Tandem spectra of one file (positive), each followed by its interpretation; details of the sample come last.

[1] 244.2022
80.9479,1 | 82.0139,1
83.0857,2 | 100.0245,2
100.0757,2 | 100.1122,78 (C6H14N+ loss of C6H12N2O2)
111.0440,2 | 114.0915,5 (C6H12NO+ loss of C6H14N2O)
117.1387,4 (C6H17N2+ loss of C6H9NO2) | 128.0706,3 (C6H10NO2+ loss of C6H16N2)
131.1180,1 | 139.0869,1
156.0766,1 | 179.9813,10
192.9857,1 | 197.9921,5
202.9707,2 | 202.9970,1
209.1650,28 (C12H21N2O+ loss of H2O + NH3) | 220.9817,9
227.1757,23 (C12H23N2O2+ loss of NH3) | 244.2023,100 (C12H26N3O2+ precursor)
-> Likely formula C12H25N3O2 ([M+H]+, ion C12H26N3O2+). Retention time: 1.1 min.
Possible structures for C12H25N3O2 [M+H]+ (probability): N'-(6-aminohexyl)hexanediamide, NCCCCCCNC(=O)CCCCC(N)=O 0.27 | other 0.73

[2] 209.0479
77.0058,5 (C2H5OS+ loss of C5H8O4) | 87.0442,100 (C4H7O2+ loss of C3H6O3S)
105.0006,58 (C3H5O2S+ loss of C4H8O3) | 119.0163,25 (C4H7O2S+ loss of C3H6O3)
123.0111,2 | 137.0269,2
177.0218,5 (C6H9O4S+ loss of CH4O) | 191.0374,1
191.1179,1 | 209.0480,1 (C7H13O5S+ precursor)
-> Composition C7H13O5S+; not identified further. Retention time: 1.5 min.

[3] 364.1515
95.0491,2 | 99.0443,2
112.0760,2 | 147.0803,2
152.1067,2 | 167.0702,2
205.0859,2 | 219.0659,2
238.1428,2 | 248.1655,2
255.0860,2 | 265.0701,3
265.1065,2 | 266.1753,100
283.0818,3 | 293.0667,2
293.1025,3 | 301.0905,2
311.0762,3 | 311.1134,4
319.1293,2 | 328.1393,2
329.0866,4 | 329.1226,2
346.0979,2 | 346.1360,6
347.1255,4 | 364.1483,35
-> No confident match or formula. Retention time: 2.5 min.

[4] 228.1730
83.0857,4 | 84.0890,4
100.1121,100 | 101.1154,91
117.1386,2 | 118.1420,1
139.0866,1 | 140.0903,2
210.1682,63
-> No confident match or formula. Retention time: 3.0 min.

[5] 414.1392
199.1121,17 (C14H15O+) | 215.1073,17 (C14H15O2+ loss of C4H9NO8)
241.0859,16 (C15H13O3+ loss of C3H11NO7) | 243.1028,20 (C15H15O3+ loss of C3H9NO7)
259.0970,23 (C15H15O4+ loss of C3H9NO6) | 269.1172,23 (C17H17O3+ loss of CH7NO7)
273.1124,16 (C16H17O4+ loss of C2H7NO6) | 287.0921,28 (C16H15O5+ loss of C2H9NO5)
287.1283,22 (C17H19O4+ loss of CH5NO6) | 289.1072,17 (C16H17O5+ loss of C2H7NO5)
297.0760,16 (C17H13O5+ loss of CH11NO5) | 297.1125,22
305.1024,25 (C16H17O6+ loss of C2H7NO4) | 315.0861,32 (C17H15O6+ loss of CH9NO4)
315.1234,36 | 333.0973,56 (C17H17O7+ loss of CH7NO3)
333.1345,46 | 343.0808,18 (C18H15O7+ loss of H9NO3)
343.1177,35 | 351.1054,41
351.1459,22 | 361.0910,50 (C18H17O8+ loss of 2 H2O + NH3)
361.1295,63 | 379.1026,100 (C18H19O9+ loss of H2O + NH3)
379.1404,70 | 396.1298,21 (C18H22NO9+ loss of H2O)
397.1056,42 | 397.1597,36
-> Composition C18H24NO10+; not identified further. Retention time: 3.2 min.

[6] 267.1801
79.0545,2 | 81.0701,11
83.0856,1 (C6H11+ loss of C6H16O6) | 85.0649,1
87.0442,11 (C4H7O2+ loss of C8H20O4) | 89.0598,100 (C4H9O2+ loss of C8H18O4)
99.0805,48 (C6H11O+ loss of C6H16O5) | 103.0757,1 (C5H11O2+ loss of C7H16O4)
107.0703,3 (C4H11O3+ loss of C8H16O3) | 117.0909,3 (C6H13O2+ loss of C6H14O4)
124.0756,1 | 131.0707,1
133.0860,92 (C6H13O3+ loss of C6H14O3) | 143.1071,2
151.0966,30 (C6H15O4+ loss of C6H12O2) | 161.0969,1
161.1178,1 (C8H17O3+ loss of C4H10O3) | 163.0975,1
213.1276,1 | 222.1138,1
231.1524,2 | 249.1253,3
249.1701,12 | 250.1084,2
267.1805,41 (C12H27O6+ precursor)
-> Level 3: related to the [M+H]+ ion of Tetraethyleneglycol monobutyl ether, CCCCOCCOCCOCCOCCO, with +O (+15.9949 Da). 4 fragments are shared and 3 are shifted. So [M+H]+ of C12H26O6. The link is tentative. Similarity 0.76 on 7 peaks. Retention time: 3.6 min.

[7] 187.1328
81.0702,3 (C6H9+ loss of C4H10O3) | 85.0650,2 (C5H9O+ loss of C5H10O2)
90.9478,1 | 91.0544,2
93.0700,5 (C7H9+ loss of C3H10O3) | 95.0492,7 (C6H7O+ loss of C4H12O2)
95.0855,1 (C7H11+ loss of C3H8O3) | 99.0441,40 (C5H7O2+ loss of C5H12O)
105.0699,2 | 105.9348,1
107.0856,100 (C8H11+ loss of C2H8O3) | 109.0649,6 (C7H9O+ loss of C3H10O2)
109.1013,7 (C8H13+ loss of C2H6O3) | 119.9750,1
123.0805,1 (C8H11O+ loss of C2H8O2) | 123.1169,4 (C9H15+ loss of CH2O2 + H2O)
123.9455,1 | 127.0754,5 (C7H11O2+ loss of C3H8O)
128.9510,1 | 133.1010,4
137.0599,4 | 141.0910,1
151.1119,49 (C10H15O+ loss of 2 H2O) | 155.0704,7
163.9404,3 | 169.0860,1
169.1225,12 (C10H17O2+ loss of H2O)
-> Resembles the [M+H]+ spectrum of delta-Undecalactone (CCCCCCC1CCCC(=O)O1, m/z 185.1536); the precursor differs by +O -CH2. 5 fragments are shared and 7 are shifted. Likely C10H18O3, observed as [M+H]+. The scaffold is a hypothesis. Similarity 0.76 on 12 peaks. Retention time: 3.6 min.

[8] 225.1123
93.0700,6 (C7H9+ loss of C5H8O4) | 95.0494,7 (C6H7O+ loss of C6H10O3)
95.0854,5 (C7H11+ loss of C5H6O4) | 99.0442,41 (C5H7O2+ loss of C7H10O2)
105.0701,6 (C8H9+ loss of C4H8O4) | 107.0854,8 (C8H11+ loss of C4H6O4)
109.0650,13 (C7H9O+ loss of C5H8O3) | 109.1012,5 (C8H13+ loss of C4H4O4)
111.0807,7 (C7H11O+ loss of C5H6O3) | 119.0857,10 (C9H11+ loss of C3H6O4)
121.0648,5 (C8H9O+ loss of C4H8O3) | 121.1013,6 (C9H13+ loss of C3H4O4)
123.0805,12 (C8H11O+ loss of C4H6O3) | 125.0598,72 (C7H9O2+ loss of C5H8O2)
133.1012,5 (C10H13+ loss of C2H4O4) | 137.0962,7 (C9H13O+ loss of C3H4O3)
147.0806,11 (C10H11O+ loss of C2H6O3) | 149.0602,7 (C9H9O2+ loss of C3H8O2)
151.0758,7 (C9H11O2+ loss of C3H6O2) | 161.0962,9 (C11H13O+ loss of CH2O2 + H2O)
165.0912,28 (C10H13O2+ loss of C2H4O2) | 167.0705,100 (C9H11O3+ loss of C3H6O)
179.1065,12 (C11H15O2+ loss of CH2O2) | 189.0912,7 (C12H13O2+ loss of 2 H2O)
189.1271,5 | 207.1018,25 (C12H15O3+ loss of H2O)
207.1364,7 | 225.1119,56 (C12H17O4+ precursor)
-> Composition C12H17O4+; not identified further. Retention time: 4.2 min.

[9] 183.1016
79.0545,3 (C6H7+ loss of C4H8O3) | 81.0701,10 (C6H9+ loss of C4H6O3)
91.0543,5 (C7H7+ loss of C3H8O3) | 93.0700,6 (C7H9+ loss of C3H6O3)
95.0492,3 | 95.0856,37 (C7H11+ loss of C3H4O3)
97.0649,2 (C6H9O+ loss of C4H6O2) | 99.0441,3
105.0700,9 (C8H9+ loss of C2H6O3) | 107.0491,2
107.0856,4 (C8H11+ loss of C2H4O3) | 109.0649,10 (C7H9O+ loss of C3H6O2)
109.1013,3 (C8H13+ loss of C2H2O3) | 113.9638,10
119.0856,18 (C9H11+ loss of CH2O2 + H2O) | 121.1013,15 (C9H13+ loss of CH2O3)
123.0805,100 (C8H11O+ loss of C2H4O2) | 125.0598,5 (C7H9O2+ loss of C3H6O)
131.9745,3 | 133.0648,2
137.0962,5 (C9H13O+ loss of CH2O2) | 141.0911,7 (C8H13O2+ loss of C2H2O)
141.9587,2 | 147.0805,26 (C10H11O+ loss of 2 H2O)
151.0755,9 (C9H11O2+ loss of CH4O) | 159.9694,2
165.0912,32 (C10H13O2+ loss of H2O) | 183.1016,7 (C10H15O3+ precursor)
-> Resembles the [M+H]+ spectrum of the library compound (COc1ccc(OC)c(CCN)c1, m/z 182.1176); the precursor differs by +O -HN. 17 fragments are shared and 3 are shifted. Ion C10H15O3+, neutral C10H14O3. The scaffold is a hypothesis. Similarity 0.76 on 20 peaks. Retention time: 4.5 min.

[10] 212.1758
93.0698,1 | 96.0807,2
98.0964,1 | 107.0857,1
109.1012,1 | 110.0963,2
124.1121,1 | 126.1278,1
138.0913,2 | 141.1387,2
152.1066,1 | 152.1435,40 (C10H18N+ loss of CH4N2O)
167.1542,2 | 170.1541,100 (C10H20NO+ loss of CH2N2)
177.0914,2 | 180.1024,1
194.1522,1 | 194.1671,1
195.1021,1 | 212.1761,86 (C11H22N3O+ precursor)
-> Likely formula C11H21N3O ([M+H]+, ion C11H22N3O+). Retention time: 5.4 min.

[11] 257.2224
81.0702,7 (C6H9+ loss of C8H20N2O2) | 83.0858,3
93.0700,3 | 95.0857,11 (C7H11+ loss of C7H18N2O2)
99.0442,5 (C5H7O2+ loss of C9H22N2) | 105.0701,4
107.0858,10 (C8H11+ loss of C6H18N2O2) | 109.1014,10 (C8H13+ loss of C6H16N2O2)
111.0805,3 | 119.0857,3
121.1011,10 (C9H13+ loss of C5H16N2O2) | 123.0804,3
133.1013,4 (C10H13+ loss of C4H16N2O2) | 135.1170,8 (C10H15+ loss of C4H14N2O2)
137.0963,4 | 138.1278,4
165.0914,3 | 175.1478,5 (C13H19+ loss of CH10N2O2)
177.1644,6 (C13H21+ loss of CH8N2O2) | 193.1592,5 (C13H21O+ loss of CH8N2O)
194.1905,16 (C13H24N+ loss of CH5NO2) | 197.1173,4
199.0519,7 | 221.1538,4
222.1850,7 (C14H24NO+ loss of H2O + NH3) | 239.1651,4
240.1960,100 (C14H26NO2+ loss of NH3) | 257.2244,8 (C14H29N2O2+ precursor)
-> Likely formula C14H28N2O2 ([M+H]+, ion C14H29N2O2+). Likely class: Fatty Acyls. Retention time: 7.0 min.
Possible structures (probability): tetradecanediamide, NC(=O)CCCCCCCCCCCCC(N)=O as [M+H]+ 0.44 | 13-cyanotridecanoic acid, N#CCCCCCCCCCCCCC(=O)O as [M+NH4]+ 0.07 | other 0.49

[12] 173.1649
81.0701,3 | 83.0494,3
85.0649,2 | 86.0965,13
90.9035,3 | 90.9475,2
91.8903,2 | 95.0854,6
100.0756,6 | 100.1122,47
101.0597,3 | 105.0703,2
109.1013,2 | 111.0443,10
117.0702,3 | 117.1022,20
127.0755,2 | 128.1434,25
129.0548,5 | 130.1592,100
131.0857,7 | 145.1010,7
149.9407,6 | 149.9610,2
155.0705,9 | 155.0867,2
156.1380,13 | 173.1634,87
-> Not annotated. Retention time: 7.3 min.

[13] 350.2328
85.0653,5 (C5H9O+) | 95.0855,5 (C7H11+)
99.0439,6 (C5H7O2+) | 105.0699,6 (C8H9+)
109.1011,4 (C8H13+) | 119.0853,4 (C9H11+)
121.0647,4 (C8H9O+) | 123.0806,5 (C8H11O+)
135.0810,4 | 145.1010,5 (C11H13+)
151.0753,6 (C9H11O2+ loss of C11H21NO2) | 171.1170,4 (C13H15+ loss of C7H17NO4)
173.0969,4 (C12H13O+ loss of C8H19NO3) | 185.1321,4 (C14H17+ loss of C6H15NO4)
197.1335,5 | 199.1130,5
233.1181,6 (C14H17O3+ loss of C6H15NO) | 251.1797,6 (C19H23+ loss of CH9NO4)
269.1545,7 (C18H21O2+ loss of C2H11NO2) | 287.1646,10 (C18H23O3+ loss of C2H9NO)
297.1842,16 | 315.1598,15
315.1953,100 (C20H27O3+ loss of H2O + NH3) | 332.1899,7
333.1347,6 | 333.1703,24
333.2055,5 (C20H29O4+ loss of NH3) | 350.2345,39 (C20H32NO4+ precursor)
-> Likely formula C20H28O4 ([M+NH4]+, ion C20H32NO4+). Retention time: 7.4 min.

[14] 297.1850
79.0545,12 (C6H7+) | 81.0702,12 (C6H9+)
93.0698,12 (C7H9+) | 95.0855,14 (C7H11+)
105.0336,19 (C7H5O+ loss of C13H20O) | 105.0702,14 (C8H9+ loss of C12H16O2)
107.0857,12 (C8H11+ loss of C12H14O2) | 119.0857,14 (C9H11+ loss of C11H14O2)
121.1014,10 (C9H13+ loss of C11H12O2) | 123.0804,13 (C8H11O+ loss of C12H14O)
131.0856,22 (C10H11+ loss of C10H14O2) | 133.1014,15 (C10H13+ loss of C10H12O2)
143.0860,18 (C11H11+ loss of C9H14O2) | 145.1014,11 (C11H13+ loss of C9H12O2)
157.1015,11 (C12H13+ loss of C8H12O2) | 159.1174,11 (C12H15+ loss of C8H10O2)
163.0756,38 (C10H11O2+ loss of C10H14) | 171.1169,14 (C13H15+ loss of C7H10O2)
175.1485,12 (C13H19+ loss of C7H6O2) | 181.1015,14 (C14H13+ loss of C6H12O2)
185.1317,13 (C14H17+ loss of C6H8O2) | 195.1176,11 (C15H15+ loss of C5H10O2)
209.1322,14 (C16H17+ loss of C4H8O2) | 237.1285,12 (C17H17O+ loss of C3H8O)
251.1809,16 | 269.1903,16 (C19H25O+ loss of CO)
279.1743,24 (C20H23O+ loss of H2O) | 297.1862,100 (C20H25O2+ precursor)
-> Composition C20H25O2+; not identified further. Retention time: 8.4 min.

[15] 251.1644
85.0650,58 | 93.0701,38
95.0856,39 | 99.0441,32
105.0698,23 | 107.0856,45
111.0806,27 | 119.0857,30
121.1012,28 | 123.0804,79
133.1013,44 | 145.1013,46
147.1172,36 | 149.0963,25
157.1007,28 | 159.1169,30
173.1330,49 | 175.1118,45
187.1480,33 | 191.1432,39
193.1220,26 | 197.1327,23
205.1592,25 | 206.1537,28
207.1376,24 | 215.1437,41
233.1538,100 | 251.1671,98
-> Not annotated. Retention time: 8.6 min.

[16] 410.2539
107.0855,19 (C8H11+) | 109.1013,30 (C8H13+)
111.0441,100 (C6H7O2+) | 125.0962,35 (C8H13O+)
127.1117,21 (C8H15O+) | 131.0856,14 (C10H11+)
143.1067,35 (C8H15O2+) | 157.1012,10 (C12H13+)
159.0806,21 (C11H11O+) | 169.1010,11 (C13H13+)
175.0756,19 (C11H11O2+) | 191.0705,17 (C11H11O3+)
195.1169,10 (C15H15+) | 197.0961,14 (C14H13O+)
201.0907,12 (C13H13O2+) | 203.0704,13 (C12H11O3+)
223.1119,10 (C16H15O+ loss of C6H21NO5) | 225.0916,16 (C15H13O2+ loss of C7H23NO4)
239.1067,21 | 241.1221,12
245.1531,12 (C16H21O2+ loss of C6H15NO4) | 249.1486,41 (C15H21O3+ loss of C7H15NO3)
283.1697,11 (C19H23O2+ loss of C3H13NO4) | 293.1534,13 (C20H21O2+ loss of C2H15NO4)
311.1644,24 (C20H23O3+ loss of C2H13NO3) | 325.1800,31 (C21H25O3+ loss of CH11NO3)
343.1909,47 (C21H27O4+ loss of CH9NO2) | 369.2037,13
-> Likely formula C22H32O6 ([M+NH4]+, ion C22H36NO6+). Retention time: 8.9 min.

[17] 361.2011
81.0700,7 (C6H9+) | 83.0493,7 (C5H7O+)
85.0648,6 (C5H9O+) | 89.0599,9
91.0544,7 (C7H7+) | 95.0857,8 (C7H11+)
105.0699,8 (C8H9+) | 107.0857,14 (C8H11+)
109.1013,20 (C8H13+) | 111.0441,100 (C6H7O2+)
125.0962,23 (C8H13O+) | 127.1118,6 (C8H15O+)
131.0854,14 (C10H11+) | 143.1068,18 (C8H15O2+)
157.1009,7 (C12H13+) | 159.0806,17 (C11H11O+)
163.0749,7 (C10H11O2+ loss of C11H18O3) | 169.1013,6 (C13H13+ loss of C8H16O5)
175.0755,12 (C11H11O2+ loss of C10H18O3) | 191.0703,16 (C11H11O3+ loss of C10H18O2)
197.0960,7 (C14H13O+ loss of C7H16O4) | 201.0912,7 (C13H13O2+ loss of C8H16O3)
223.1119,7 | 225.0914,6
239.1075,18 | 249.1487,12 (C15H21O3+ loss of C6H8O2)
325.1797,11 (C21H25O3+ loss of 2 H2O) | 361.1983,37 (C21H29O5+ precursor)
-> Composition C21H29O5+; not identified further. Retention time: 8.9 min.

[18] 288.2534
81.0701,2 | 83.0857,2
85.0648,2 | 85.1011,3
88.0758,100 (C4H10NO+) | 90.9765,2
93.0698,3 | 95.0854,2
97.1015,2 | 98.1046,2
106.0863,43 (C4H12NO2+ loss of C12H22O) | 107.0857,5 (C8H11+ loss of C8H23NO3)
113.0598,3 | 114.0631,1
125.0960,4 | 126.0996,2
127.0752,4 | 128.0786,2
135.0803,3 | 153.0912,12 (C9H13O2+ loss of C7H21NO)
171.1017,13 | 175.1482,3
221.1531,2 | 227.2007,48 (C14H27O2+ loss of C2H7NO)
239.1648,3 | 270.1562,2
270.2788,2 | 288.2542,38 (C16H34NO3+ precursor)
-> Likely formula C16H33NO3 ([M+H]+, ion C16H34NO3+). Likely class: Fatty Acyls. Retention time: 8.9 min.

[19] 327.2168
81.0701,12 (C6H9+) | 95.0857,5 (C7H11+)
98.9843,6 | 99.0806,7 (C6H11O+)
109.0649,10 (C7H9O+) | 119.0859,5 (C9H11+)
121.1016,5 (C9H13+) | 133.1011,6 (C10H13+ loss of C8H18O5)
137.0961,8 (C9H13O+ loss of C9H18O4) | 147.1171,5 (C11H15+ loss of C7H16O5)
161.1323,6 (C12H17+ loss of C6H14O5) | 163.1119,4 (C11H15O+ loss of C7H16O4)
165.1278,10 (C11H17O+ loss of C7H14O4) | 175.1479,6 (C13H19+ loss of C5H12O5)
177.1279,5 (C12H17O+ loss of C6H14O4) | 177.1641,5 (C13H21+ loss of C5H10O5)
203.1431,16 | 207.1381,12 (C13H19O2+ loss of C5H12O3)
217.1589,10 (C15H21O+ loss of C3H10O4) | 221.1541,15 (C14H21O2+ loss of C4H10O3)
239.1643,38 (C14H23O3+ loss of C4H8O2) | 245.1541,23 (C16H21O2+ loss of C2H10O3)
251.0470,5 | 263.1646,36 (C16H23O3+ loss of C2H8O2)
277.1801,27 (C17H25O3+ loss of CH6O2) | 295.1907,100 (C17H27O4+ loss of CH4O)
309.2060,4 (C18H29O4+ loss of H2O) | 327.2175,7 (C18H31O5+ precursor)
-> Composition C18H31O5+; not identified further. Retention time: 9.2 min.

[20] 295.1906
79.0545,28 (C6H7+) | 81.0700,48 (C6H9+)
95.0855,28 (C7H11+) | 105.0701,41 (C8H9+ loss of C9H18O4)
107.0855,81 (C8H11+ loss of C9H16O4) | 109.0649,49 (C7H9O+ loss of C10H18O3)
109.1012,18 (C8H13+ loss of C9H14O4) | 111.0804,15 (C7H11O+ loss of C10H16O3)
119.0857,22 (C9H11+ loss of C8H16O4) | 121.1013,39 (C9H13+ loss of C8H14O4)
123.0804,34 (C8H11O+ loss of C9H16O3) | 125.0961,16 (C8H13O+ loss of C9H14O3)
131.0856,72 (C10H11+ loss of C7H16O4) | 133.1012,17 (C10H13+ loss of C7H14O4)
137.0962,28 (C9H13O+ loss of C8H14O3) | 149.0963,62 (C10H13O+ loss of C7H14O3)
159.1168,17 (C12H15+ loss of C5H12O4) | 161.0962,15 (C11H13O+ loss of C6H14O3)
167.1065,21 (C10H15O2+ loss of C7H12O2) | 175.1475,22 (C13H19+ loss of C4H8O4)
203.1427,26 (C14H19O+ loss of C3H8O3) | 217.1590,18 (C15H21O+ loss of C2H6O3)
221.1535,26 (C14H21O2+ loss of C3H6O2) | 239.1638,31 (C14H23O3+ loss of C3H4O)
245.1542,29 (C16H21O2+ loss of CH6O2) | 263.1649,56 (C16H23O3+ loss of CH4O)
277.1803,37 (C17H25O3+ loss of H2O) | 295.1896,100 (C17H27O4+ precursor)
-> Composition C17H27O4+; not identified further. Co-elutes with scan 19, which gives this ion as a fragment: possibly formed in the source. Retention time: 9.2 min.

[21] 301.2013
79.0546,11 (C6H7+) | 81.0701,35 (C6H9+)
83.0857,11 (C6H11+) | 93.0700,20 (C7H9+)
95.0855,45 (C7H11+) | 97.0650,14 (C6H9O+)
97.1013,14 (C7H13+) | 99.0442,100 (C5H7O2+)
107.0857,31 (C8H11+ loss of C8H18O5) | 109.1014,31 (C8H13+ loss of C8H16O5)
113.0597,43 (C6H9O2+ loss of C10H20O3) | 119.0856,14 (C9H11+ loss of C7H18O5)
121.1015,27 (C9H13+ loss of C7H16O5) | 123.1172,20 (C9H15+ loss of C7H14O5)
131.0703,30 (C6H11O3+ loss of C10H18O2) | 131.0856,13 (C10H11+ loss of C6H18O5)
135.1169,40 (C10H15+ loss of C6H14O5) | 145.1012,11 (C11H13+ loss of C5H16O5)
153.1274,28 (C10H17O+ loss of C6H12O4) | 173.0967,10
173.1330,11 (C13H17+ loss of C3H12O5) | 241.1583,14
255.1744,10 | 256.2277,11
283.1338,13 | 283.1693,31
283.2120,16 | 283.2839,64
-> Composition C16H29O5+; not identified further. Retention time: 9.7 min.

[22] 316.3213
81.0702,2 (C6H9+) | 83.0858,1
85.1014,2 (C6H13+) | 88.0758,27
93.0701,1 (C7H9+) | 95.0855,2 (C7H11+)
105.0701,1 | 106.0863,23
107.0857,1 | 109.1013,2 (C8H13+)
119.0858,1 | 121.1007,1
123.0804,1 | 137.0969,1
139.0755,3 | 180.0936,1
195.1163,1 | 197.0969,1
207.0806,7 | 239.1067,5
255.2321,11 | 267.1035,2
267.1598,2 | 298.1890,2
298.2273,1 | 298.3109,1 (C19H40NO+ loss of H2O)
299.1670,2 | 316.3220,100 (C19H42NO2+ precursor)
-> Composition C19H42NO2+; not identified further. Retention time: 9.7 min.

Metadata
Source given for the study: environmental samples
Acquired on: Q Exactive
Study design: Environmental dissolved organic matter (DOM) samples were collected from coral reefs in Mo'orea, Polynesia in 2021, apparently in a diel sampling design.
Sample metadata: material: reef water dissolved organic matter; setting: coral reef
Data set: Moorea2021 Diel PearlJam Recharge
Accession: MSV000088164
